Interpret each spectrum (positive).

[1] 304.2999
• 58.066   106 [C3H8N+]
• 91.054   993 [C7H7+]
• 212.234   310
• 304.297   1000 [C21H38N+ (precursor)]
Result: [M]+ of C21H38N: Benzododecinium, CCCCCCCCCCCC[N+](C)(C)Cc1ccccc1, or an isomer much like it. Estimated probability 0.96. Retention time: 376 s.
Structure candidates for C21H38N [M]+, most likely first: 0.48 Benzododecinium, CCCCCCCCCCCC[N+](C)(C)Cc1ccccc1 | 0.52 something else

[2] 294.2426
• 67.056   766 [C5H7+]
• 69.035   313 [C4H5O+]
• 77.039   318 [C6H5+]
• 79.055   849 [C6H7+]
• 81.071   781 [C6H9+]
• 83.049   280 [C5H7O+]
• 85.065   261 [C5H9O+]
• 91.054   778 [C7H7+]
• 93.069   1000 [C7H9+]
• 95.086   748 [C7H11+]
• 105.070   580 [C8H9+]
• 107.085   597 [C8H11+]
• 109.102   342 [C8H13+]
• 119.085   589 [C9H11+]
• 121.100   701 [C9H13+]
• 131.084   380 [C10H11+]
• 133.100   337 [C10H13+]
• 135.114   471
• 145.099   417
• 147.116   264 [C11H15+]
• 175.146   354
• 187.146   291
• 201.165   295 [C15H21+]
• 205.160   320 [C14H21O+]
• 221.116   494
• 241.199   339
• 259.206   344 [C18H27O+]
• 277.214   659 [C18H29O2+]
Result: The ion is C18H32NO2+. Estimated probability 0.97. Retention time: 377 s.

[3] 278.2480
• 41.041   95
• 65.042   109
• 67.055   952 [C5H7+]
• 69.074   156
• 77.040   250 [C6H5+]
• 79.055   502 [C6H7+]
• 81.071   1000 [C6H9+]
• 83.085   133 [C6H11+]
• 91.054   281 [C7H7+]
• 93.071   443 [C7H9+]
• 95.085   878 [C7H11+]
• 105.068   112 [C8H9+]
• 107.086   295 [C8H11+]
• 109.101   324 [C8H13+]
• 117.073   102
• 119.081   161
• 121.100   293 [C9H13+]
• 123.115   142
• 131.086   209 [C10H11+]
• 133.100   97 [C10H13+]
• 135.118   166 [C10H15+]
• 145.102   95 [C11H13+]
• 147.115   131 [C11H15+]
• 173.132   182
• 177.162   184
• 233.221   113
• 243.208   277
• 261.220   382 [C18H29O+]
Result: The ion is C18H32NO+. Estimated probability 0.98. Retention time: 380 s.

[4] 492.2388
• 91.053   74 [C7H7+]
• 103.056   34
• 105.071   234 [C8H9+]
• 107.050   195 [C7H7O+]
• 115.055   39 [C9H7+]
• 119.050   38 [C8H7O+]
• 121.066   156 [C8H9O+]
• 131.087   47 [C10H11+]
• 133.065   454 [C9H9O+]
• 145.065   155 [C10H9O+]
• 147.080   81 [C10H11O+]
• 159.082   158
• 163.076   389 [C10H11O2+]
• 171.080   46 [C12H11O+]
• 177.091   49 [C11H13O2+]
• 189.089   109 [C12H13O2+]
• 207.102   80 [C12H15O3+]
• 219.107   39
• 237.094   45
• 267.098   53
• 277.126   67
• 289.126   35
• 295.135   69 [C19H19O3+]
• 307.136   48 [C20H19O3+]
• 325.149   116
• 351.177   59
• 457.192   65
• 492.237   1000 [C29H34NO6+ (precursor)]
Result: The ion is C29H34NO6+. Estimated probability 0.99. Retention time: 376 s.

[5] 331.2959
• 67.054   400 [C5H7+]
• 69.070   232 [C5H9+]
• 79.056   495 [C6H7+]
• 81.070   1000 [C6H9+]
• 91.054   752 [C7H7+]
• 93.071   404 [C7H9+]
• 95.085   815 [C7H11+]
• 98.987   324
• 105.070   663 [C8H9+]
• 106.074   431
• 107.048   433 [C7H7O+]
• 109.099   242
• 121.062   281 [C3H9N2O3+]
• 121.098   383 [C4H13N2O2+]
• 133.066   454 [C9H9O+]
• 135.080   270 [C9H11O+]
• 135.115   406
• 141.127   221 [C9H17O+]
• 146.070   281
• 147.117   282 [C11H15+]
• 163.073   327
• 164.075   238
• 167.102   240
• 177.161   464 [C8H21N2O2+]
• 203.067   265
• 243.212   290
• 261.222   865
• 296.255   721 [C18H34NO2+]
Result: The ion is C18H39N2O3+. Another ion of the same compound would help confirm this. Estimated probability 0.94. Retention time: 377 s.

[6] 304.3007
• 58.068   111
• 91.055   956 [C7H7+]
• 212.237   449 [C14H30N+]
• 304.299   1000 [C21H38N+ (precursor)]
Result: [M]+ of C21H38N: Benzododecinium, CCCCCCCCCCCC[N+](C)(C)Cc1ccccc1, or an isomer much like it. Estimated probability 0.96. Retention time: 376 s.
Structure candidates for C21H38N [M]+, most likely first: 0.48 Benzododecinium, CCCCCCCCCCCC[N+](C)(C)Cc1ccccc1 | 0.52 something else

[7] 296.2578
• 55.019   192 [C3H3O+]
• 55.055   384 [C4H7+]
• 67.055   764 [C5H7+]
• 69.071   296 [C5H9+]
• 73.029   358 [C3H5O2+]
• 77.039   213 [C6H5+]
• 79.055   874 [C6H7+]
• 81.070   1000 [C6H9+]
• 89.059   379
• 91.053   429 [C7H7+]
• 93.068   777
• 95.085   944 [C7H11+]
• 97.099   191
• 105.071   199 [C8H9+]
• 107.086   550 [C8H11+]
• 109.098   337
• 119.087   282 [C9H11+]
• 121.100   212 [C9H13+]
• 125.096   326 [C8H13O+]
• 135.114   299
• 139.108   343
• 145.099   312 [C11H13+]
• 201.155   275
• 219.217   192
• 243.205   501
• 251.187   308
• 261.219   573 [C18H29O+]
• 279.234   728 [C18H31O2+]
Result: The ion is C18H34NO2+. Estimated probability 0.99. Retention time: 377 s.

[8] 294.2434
• 67.055   715 [C5H7+]
• 77.038   225 [C6H5+]
• 79.054   1000 [C6H7+]
• 81.069   772 [C6H9+]
• 83.084   248 [C6H11+]
• 91.054   935 [C7H7+]
• 93.069   766 [C7H9+]
• 95.085   970 [C7H11+]
• 105.069   666 [C8H9+]
• 107.084   671 [C8H11+]
• 109.101   318 [C8H13+]
• 117.067   208
• 119.082   481
• 121.099   697
• 131.083   486
• 133.098   371
• 135.113   504
• 145.100   222 [C11H13+]
• 147.114   273
• 149.136   235
• 151.112   316 [C10H15O+]
• 201.157   272
• 213.159   235
• 219.175   226 [C15H23O+]
• 221.118   405
• 241.189   274
• 259.205   232 [C18H27O+]
• 277.211   575
Result: The ion is C18H32NO2+. Estimated probability 0.99. Retention time: 376 s.

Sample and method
Source given for the study: unidentified soil organisms
Mass spectrometer: TripleTOF 5600
This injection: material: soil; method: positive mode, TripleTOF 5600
Title: Nitrogen deposition soil samples
